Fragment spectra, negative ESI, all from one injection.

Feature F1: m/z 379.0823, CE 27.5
Weak [below 20%] at m/z 364.058 [C20H12O7-•] 335.056 [C19H11O6- (C2H4O lost)] 305.045 276.043 293.046 [C17H9O5- (C4H6O2 lost)] 304.038 307.061 [C18H11O5- (C3H4O2 lost)] 350.038 277.050 249.055 [C16H9O3- (C5H6O4 lost)].
Strong [above 20% of base peak] at m/z 379.082 [C21H15O7- precursor] 349.035 321.040 363.051 [C20H11O7- (CH4 lost)].
Call: Composition C21H15O7-; not identified further.

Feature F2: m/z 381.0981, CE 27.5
Strong [above 20% of base peak] at m/z 337.108 [C20H17O5- (CO2 lost)] 307.098 [C19H15O4- (C2H2O3 lost)] 119.014 307.061 [C18H11O5- (C3H6O2 lost)] 322.084 149.024 [C8H5O3-] 173.061 [C11H9O2-] 293.080 295.061 [C17H11O5- (C4H6O2 lost)] 381.101 [C21H17O7- precursor] 137.025 [C7H5O3-] 121.030 [C7H5O2-] 278.059 [C17H10O4-•] 295.097 [C18H15O4- (C3H2O3 lost)].
Call: Composition C21H17O7-; not identified further.

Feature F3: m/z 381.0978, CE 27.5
Weak [below 20%] at m/z 278.058 [C17H10O4-•] 250.063 [C16H10O3-•] 336.027 337.108 [C20H17O5- (CO2 lost)] 264.042 279.065.
Strong [above 20% of base peak] at m/z 381.098 [C21H17O7- precursor] 293.082 [C18H13O4- (C3H4O3 lost)] 366.074 [C20H14O7-•] 351.051 [C19H11O7- (C2H6 lost)] 307.097 [C19H15O4- (C2H2O3 lost)] 292.074 [C18H12O4-•] 294.089 249.055 [C16H9O3- (C5H8O4 lost)].
Call: Composition C21H17O7-; not identified further.

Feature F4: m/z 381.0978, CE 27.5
Strong [above 20% of base peak] at m/z 337.108 [C20H17O5- (CO2 lost)] 291.066 [C18H11O4- (C3H6O3 lost)] 381.098 [C21H17O7- precursor] 119.014 219.045 307.098 [C19H15O4- (C2H2O3 lost)] 173.061 [C11H9O2-] 201.056 [C12H9O3- (C9H8O4 lost)] 322.085 [C19H14O5-•] 234.068 [C16H10O2-•] 262.064 [C17H10O3-•] 149.025 [C8H5O3-] 277.087 [C18H13O3- (C3H4O4 lost)] 121.030 [C7H5O2-].
Call: Composition C21H17O7-; not identified further.

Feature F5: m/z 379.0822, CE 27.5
Weak [below 20%] at m/z 305.045 289.050 304.038 290.058 335.056 [C19H11O6- (C2H4O lost)] 363.051 [C20H11O7- (CH4 lost)] 365.062 261.056 [C17H9O3- (C4H6O4 lost)] 319.061 [C19H11O5- (C2H4O2 lost)].
Strong [above 20% of base peak] at m/z 364.059 [C20H12O7-•] 379.083 [C21H15O7- precursor] 349.035 321.040 276.042.
Call: Composition C21H15O7-; not identified further.

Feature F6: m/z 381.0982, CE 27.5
Weak [below 20%] at m/z 278.058 [C17H10O4-•] 337.108 [C20H17O5- (CO2 lost)] 309.113 [C19H17O4- (C2O3 lost)] 249.056 [C16H9O3- (C5H8O4 lost)] 217.003 250.064 [C16H10O3-•] 336.027.
Strong [above 20% of base peak] at m/z 381.098 [C21H17O7- precursor] 293.082 [C18H13O4- (C3H4O3 lost)] 366.074 [C20H14O7-•] 351.051 [C19H11O7- (C2H6 lost)] 307.098 [C19H15O4- (C2H2O3 lost)] 294.089 292.074 [C18H12O4-•].
Call: Composition C21H17O7-; not identified further.

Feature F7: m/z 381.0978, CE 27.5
Weak [below 20%] at m/z 264.042 291.030 367.077 263.035 293.041 305.081 290.058 351.051 [C19H11O7- (C2H6 lost)].
Strong [above 20% of base peak] at m/z 366.074 [C20H14O7-•] 292.038 307.061 [C18H11O5- (C3H6O2 lost)] 381.097 [C21H17O7- precursor] 321.076 [C19H13O5- (C2H4O2 lost)] 306.053 [C18H10O5-•].
Call: Composition C21H17O7-; not identified further.

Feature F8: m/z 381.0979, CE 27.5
Weak [below 20%] at m/z 367.078 263.034 61.988 217.003 293.041 290.058.
Strong [above 20% of base peak] at m/z 366.074 [C20H14O7-•] 292.038 307.061 [C18H11O5- (C3H6O2 lost)] 381.098 [C21H17O7- precursor] 306.053 [C18H10O5-•] 321.077 [C19H13O5- (C2H4O2 lost)] 291.030 264.042.
Call: Composition C21H17O7-; not identified further.

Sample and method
Study organism: Rostellularia procumbens
MS platform: Q Exactive
Title: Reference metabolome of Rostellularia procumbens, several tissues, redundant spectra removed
